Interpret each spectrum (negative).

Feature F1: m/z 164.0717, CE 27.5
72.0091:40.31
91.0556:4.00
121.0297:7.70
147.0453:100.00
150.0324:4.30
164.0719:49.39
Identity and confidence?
Putatively Phenylalanine (C9H11NO2, [M-H]-): NC(Cc1ccccc1)C(=O)O. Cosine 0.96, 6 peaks.
Fragment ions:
72.0091: C2H2NO2- (C7H8 lost)
91.0556: C7H7- (*Cc1ccccc1)
121.0297: C7H5O2- (C2H5N lost)
147.0453: C9H7O2- (NH3 lost)
164.0719: C9H10NO2- (precursor)

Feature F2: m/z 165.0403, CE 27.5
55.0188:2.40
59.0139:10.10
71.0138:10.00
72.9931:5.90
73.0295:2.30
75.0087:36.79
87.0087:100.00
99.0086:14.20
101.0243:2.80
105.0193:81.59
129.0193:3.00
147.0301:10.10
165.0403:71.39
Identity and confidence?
Ion formula C5H9O6-; adduct and structure open. Likely class: Organooxygen compounds.
Fragment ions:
59.0139: C2H3O2-
71.0138: C3H3O2- (C2H6O4 lost)
72.9931: C2HO3- (C3H8O3 lost)
75.0087: C2H3O3- (C3H6O3 lost)
87.0087: C3H3O3- (C2H6O3 lost)
99.0086: C4H3O3- (CH6O3 lost)
105.0193: C3H5O4- (C2H4O2 lost)
147.0301: C5H7O5- (H2O lost)
165.0403: C5H9O6- (precursor)

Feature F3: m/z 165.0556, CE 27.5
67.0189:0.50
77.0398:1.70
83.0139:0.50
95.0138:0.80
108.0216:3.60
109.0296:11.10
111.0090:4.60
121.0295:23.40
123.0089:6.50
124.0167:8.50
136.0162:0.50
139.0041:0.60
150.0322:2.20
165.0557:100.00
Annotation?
Ion formula C9H9O3-; adduct and structure open.
Fragment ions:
77.0398: C6H5- (C3H4O3 lost)
108.0216: C6H4O2-•
109.0296: C6H5O2- (C3H4O lost)
111.0090: C5H3O3- (C4H6 lost)
121.0295: C7H5O2- (C2H4O lost)
124.0167: C6H4O3-•
165.0557: C9H9O3- (precursor)

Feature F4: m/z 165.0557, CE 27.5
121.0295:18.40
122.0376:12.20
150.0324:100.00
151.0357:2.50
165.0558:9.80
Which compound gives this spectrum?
Ion formula C9H9O3-; adduct and structure open.
Fragment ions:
121.0295: C7H5O2- (C2H4O lost)
122.0376: C7H6O2-•
150.0324: C8H6O3-•
165.0558: C9H9O3- (precursor)

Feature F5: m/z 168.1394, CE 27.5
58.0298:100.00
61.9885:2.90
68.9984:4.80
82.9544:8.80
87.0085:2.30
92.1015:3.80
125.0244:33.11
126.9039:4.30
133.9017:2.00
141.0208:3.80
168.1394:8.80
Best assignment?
C10H18NO-; most likely C10H19NO as [M-H]-. No structure assigned.
Fragment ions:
58.0298: C2H4NO-
168.1394: C10H18NO- (precursor)

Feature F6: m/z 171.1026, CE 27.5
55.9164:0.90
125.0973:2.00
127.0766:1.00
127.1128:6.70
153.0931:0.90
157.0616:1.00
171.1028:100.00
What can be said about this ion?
Ion formula C9H15O3-; adduct and structure open.
Fragment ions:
125.0973: C8H13O- (CH2O2 lost)
127.0766: C7H11O2- (C2H4O lost)
127.1128: C8H15O- (CO2 lost)
153.0931: C9H13O2- (H2O lost)
171.1028: C9H15O3- (precursor)

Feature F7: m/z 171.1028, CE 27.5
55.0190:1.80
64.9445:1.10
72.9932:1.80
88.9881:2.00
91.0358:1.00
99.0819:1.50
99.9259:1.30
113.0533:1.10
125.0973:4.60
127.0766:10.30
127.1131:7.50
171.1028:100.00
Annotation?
The ion is best explained as C9H15O3-.
Fragment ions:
55.0190: C3H3O-
72.9932: C2HO3- (C7H14 lost)
99.0819: C6H11O- (C3H4O2 lost)
125.0973: C8H13O- (CH2O2 lost)
127.0766: C7H11O2- (C2H4O lost)
127.1131: C8H15O- (CO2 lost)
171.1028: C9H15O3- (precursor)

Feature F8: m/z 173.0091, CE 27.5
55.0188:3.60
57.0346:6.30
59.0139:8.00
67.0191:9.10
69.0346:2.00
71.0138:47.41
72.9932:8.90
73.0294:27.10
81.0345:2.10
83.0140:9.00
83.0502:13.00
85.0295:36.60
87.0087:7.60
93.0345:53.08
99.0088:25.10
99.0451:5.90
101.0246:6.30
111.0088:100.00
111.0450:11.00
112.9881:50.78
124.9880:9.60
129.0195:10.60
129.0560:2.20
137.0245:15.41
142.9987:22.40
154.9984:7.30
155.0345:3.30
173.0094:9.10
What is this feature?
Ion formula C6H5O6-; adduct and structure open.
Fragment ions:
57.0346: C3H5O-
59.0139: C2H3O2-
67.0191: C4H3O-
71.0138: C3H3O2-
72.9932: C2HO3-
73.0294: C3H5O2- (C3O4 lost)
83.0140: C4H3O2- (C2H2O4 lost)
85.0295: C4H5O2- (C2O4 lost)
87.0087: C3H3O3- (C3H2O3 lost)
99.0088: C4H3O3- (C2H2O3 lost)
101.0246: C4H5O3- (C2O3 lost)
111.0088: C5H3O3- (CH2O3 lost)
112.9881: C4HO4- (C2H4O2 lost)
129.0195: C5H5O4- (CO2 lost)
142.9987: C5H3O5- (CH2O lost)
173.0094: C6H5O6- (precursor)

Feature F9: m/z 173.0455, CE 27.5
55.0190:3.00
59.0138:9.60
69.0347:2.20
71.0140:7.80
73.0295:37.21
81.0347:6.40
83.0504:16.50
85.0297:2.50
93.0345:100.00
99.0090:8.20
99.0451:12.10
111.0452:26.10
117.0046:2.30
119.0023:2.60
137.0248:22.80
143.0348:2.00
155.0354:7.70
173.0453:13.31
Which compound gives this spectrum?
C7H9O5-; most likely C7H10O5 as [M-H]-. No structure assigned.
Fragment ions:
59.0138: C2H3O2-
71.0140: C3H3O2-
73.0295: C3H5O2-
81.0347: C5H5O- (C2H4O4 lost)
83.0504: C5H7O- (C2H2O4 lost)
93.0345: C6H5O- (CH4O4 lost)
99.0090: C4H3O3- (C3H6O2 lost)
99.0451: C5H7O2- (C2H2O3 lost)
111.0452: C6H7O2- (CH2O3 lost)
137.0248: C7H5O3- (2 H2O lost)
155.0354: C7H7O4- (H2O lost)
173.0453: C7H9O5- (precursor)
Candidates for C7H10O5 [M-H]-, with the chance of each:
39% shikimic acid, O=C(O)C1=CC(O)C(O)C(O)C1
5% CC1OC(C(=O)O)=CC(O)C1O
56% other

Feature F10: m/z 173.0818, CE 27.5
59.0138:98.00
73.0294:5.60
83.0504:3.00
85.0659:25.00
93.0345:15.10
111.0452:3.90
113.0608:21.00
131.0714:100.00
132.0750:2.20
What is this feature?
Ion formula C8H13O4-; adduct and structure open.
Fragment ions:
59.0138: C2H3O2-
73.0294: C3H5O2-
85.0659: C5H9O- (C3H4O3 lost)
93.0345: C6H5O- (C2H8O3 lost)
113.0608: C6H9O2- (C2H4O2 lost)
131.0714: C6H11O3- (C2H2O lost)

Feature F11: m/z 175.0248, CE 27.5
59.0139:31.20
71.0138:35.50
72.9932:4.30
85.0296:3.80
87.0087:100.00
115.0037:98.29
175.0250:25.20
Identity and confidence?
Level 2: Ascorbic acid | C6H8O6 | [M-H]- | C(O)(CO)C1OC(=O)C(O)=C1O Could also be OCC(O)c1oc(O)c(O)c1O. Class: Organoheterocyclic compounds / Dihydrofurans. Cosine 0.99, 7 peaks.
Fragment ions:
59.0139: C2H3O2-
71.0138: C3H3O2-
72.9932: C2HO3-
85.0296: C4H5O2- (C2H2O4 lost)
87.0087: C3H3O3- (C3H4O3 lost)
115.0037: C4H3O4- (C2H4O2 lost)
175.0250: C6H7O6- (precursor)

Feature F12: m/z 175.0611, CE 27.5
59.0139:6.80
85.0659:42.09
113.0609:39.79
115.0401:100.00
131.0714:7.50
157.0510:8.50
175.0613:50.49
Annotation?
Level 2: 2-Isopropylmalic acid | C7H12O5 | [M-H]- | CC(C)C(O)(CC(=O)O)C(=O)O No standard was run, so an isomer is possible. Belongs to Lipids and lipid-like molecules / Fatty Acyls. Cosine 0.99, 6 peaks.
Fragment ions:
59.0139: C2H3O2- acetate or sugar cross-ring ion
85.0659: C5H9O- (C2H2O4 lost)
113.0609: C6H9O2- (CH2O3 lost)
115.0401: C5H7O3- (*C(O)(C(=O)O)C(C)C)
131.0714: C6H11O3- (CO2 lost)
157.0510: C7H9O4- (H2O lost)
175.0613: C7H11O5- (precursor)

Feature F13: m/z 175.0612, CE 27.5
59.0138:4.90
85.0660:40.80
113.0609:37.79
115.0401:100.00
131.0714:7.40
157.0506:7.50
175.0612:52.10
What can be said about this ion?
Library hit: 2-Isopropylmalic acid; C7H12O5; [M-H]-; C(C(=O)O)C(O)(C(=O)O)C(C)C. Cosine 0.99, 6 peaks.
Fragment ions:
59.0138: C2H3O2- acetate or sugar cross-ring ion
85.0660: C5H9O- (C2H2O4 lost)
113.0609: C6H9O2- (CH2O3 lost)
115.0401: C5H7O3- (*C(O)(C(=O)O)C(C)C)
131.0714: C6H11O3- (CO2 lost)
157.0506: C7H9O4- (H2O lost)
175.0612: C7H11O5- (precursor)

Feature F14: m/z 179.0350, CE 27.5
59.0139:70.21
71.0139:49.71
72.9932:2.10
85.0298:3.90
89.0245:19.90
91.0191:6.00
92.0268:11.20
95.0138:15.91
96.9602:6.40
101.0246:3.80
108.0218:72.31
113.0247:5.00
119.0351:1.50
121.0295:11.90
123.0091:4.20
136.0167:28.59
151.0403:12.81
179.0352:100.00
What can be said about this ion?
C9H7O4-; most likely C9H8O4 as [M-H]-. No structure assigned.
Fragment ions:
59.0139: C2H3O2-
71.0139: C3H3O2-
92.0268: C6H4O-•
95.0138: C5H3O2- (C4H4O2 lost)
108.0218: C6H4O2-•
113.0247: C5H5O3- (C4H2O lost)
121.0295: C7H5O2- (C2H2O2 lost)
136.0167: C7H4O3-•
151.0403: C8H7O3- (CO lost)
179.0352: C9H7O4- (precursor)

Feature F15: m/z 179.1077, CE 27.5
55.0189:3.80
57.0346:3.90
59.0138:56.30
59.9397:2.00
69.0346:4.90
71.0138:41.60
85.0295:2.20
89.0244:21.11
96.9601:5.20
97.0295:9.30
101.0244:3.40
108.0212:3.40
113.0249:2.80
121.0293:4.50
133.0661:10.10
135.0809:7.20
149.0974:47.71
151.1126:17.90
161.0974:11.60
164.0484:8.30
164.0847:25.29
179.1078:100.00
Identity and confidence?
C11H15O2-; most likely C11H16O2 as [M-H]-. No structure assigned.
Fragment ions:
55.0189: C3H3O-
57.0346: C3H5O-
59.0138: C2H3O2-
69.0346: C4H5O-
71.0138: C3H3O2-
97.0295: C5H5O2- (C6H10 lost)
121.0293: C7H5O2- (C4H10 lost)
133.0661: C9H9O- (C2H6O lost)
135.0809: C9H11O- (C2H4O lost)
149.0974: C10H13O- (CH2O lost)
151.1126: C10H15O- (CO lost)
161.0974: C11H13O- (H2O lost)
164.0847: C10H12O2-•
179.1078: C11H15O2- (precursor)

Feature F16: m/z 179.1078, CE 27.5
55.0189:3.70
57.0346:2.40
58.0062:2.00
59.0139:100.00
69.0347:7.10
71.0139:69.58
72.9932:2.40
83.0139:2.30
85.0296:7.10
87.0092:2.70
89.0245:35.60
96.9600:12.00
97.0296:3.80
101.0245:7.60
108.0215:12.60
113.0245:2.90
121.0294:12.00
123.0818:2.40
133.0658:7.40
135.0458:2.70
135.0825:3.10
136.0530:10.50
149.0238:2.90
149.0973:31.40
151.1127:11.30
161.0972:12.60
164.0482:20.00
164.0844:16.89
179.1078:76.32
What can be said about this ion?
C11H15O2-; most likely C11H16O2 as [M-H]-. No structure assigned.
Fragment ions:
59.0139: C2H3O2-
69.0347: C4H5O-
71.0139: C3H3O2-
85.0296: C4H5O2- (C7H10 lost)
108.0215: C6H4O2-•
121.0294: C7H5O2- (C4H10 lost)
133.0658: C9H9O- (C2H6O lost)
136.0530: C8H8O2-•
149.0973: C10H13O- (CH2O lost)
151.1127: C10H15O- (CO lost)
161.0972: C11H13O- (H2O lost)
164.0844: C10H12O2-•
179.1078: C11H15O2- (precursor)

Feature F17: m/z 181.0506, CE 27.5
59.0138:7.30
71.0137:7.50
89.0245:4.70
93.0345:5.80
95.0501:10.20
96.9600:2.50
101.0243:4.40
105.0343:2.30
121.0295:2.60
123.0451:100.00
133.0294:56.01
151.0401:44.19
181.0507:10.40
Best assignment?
C9H9O4-; most likely C9H10O4 as [M-H]-. No structure assigned.
Fragment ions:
59.0138: C2H3O2-
71.0137: C3H3O2-
89.0245: C3H5O3- (C6H4O lost)
93.0345: C6H5O- (C3H4O3 lost)
95.0501: C6H7O- (C3H2O3 lost)
101.0243: C4H5O3- (C5H4O lost)
123.0451: C7H7O2- (C2H2O2 lost)
133.0294: C8H5O2- (CH4O2 lost)
151.0401: C8H7O3- (CH2O lost)
181.0507: C9H9O4- (precursor)

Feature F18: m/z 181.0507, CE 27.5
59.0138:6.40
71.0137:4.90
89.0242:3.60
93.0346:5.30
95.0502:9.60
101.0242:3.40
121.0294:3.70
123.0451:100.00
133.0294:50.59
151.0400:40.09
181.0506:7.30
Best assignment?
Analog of 3,4-dihydroxyphenylglycol (OCC(O)c1ccc(O)c(O)c1); mass difference +12.0000, +C. Formula C9H10O4, [M-H]-. Treat the relationship as a lead only. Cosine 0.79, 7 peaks.
Fragment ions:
93.0346: C6H5O- (C3H4O3 lost)
95.0502: C6H7O- (C3H2O3 lost)
121.0294: C7H5O2- (C2H4O2 lost)
123.0451: C7H7O2- (C2H2O2 lost)
133.0294: C8H5O2- (CH4O2 lost)
151.0400: C8H7O3- (CH2O lost)
181.0506: C9H9O4- (precursor)

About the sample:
Study organism: Cycas revoluta
Instrument: Q Exactive
Project: Reference metabolome of Cycas revoluta, several tissues, redundant spectra removed
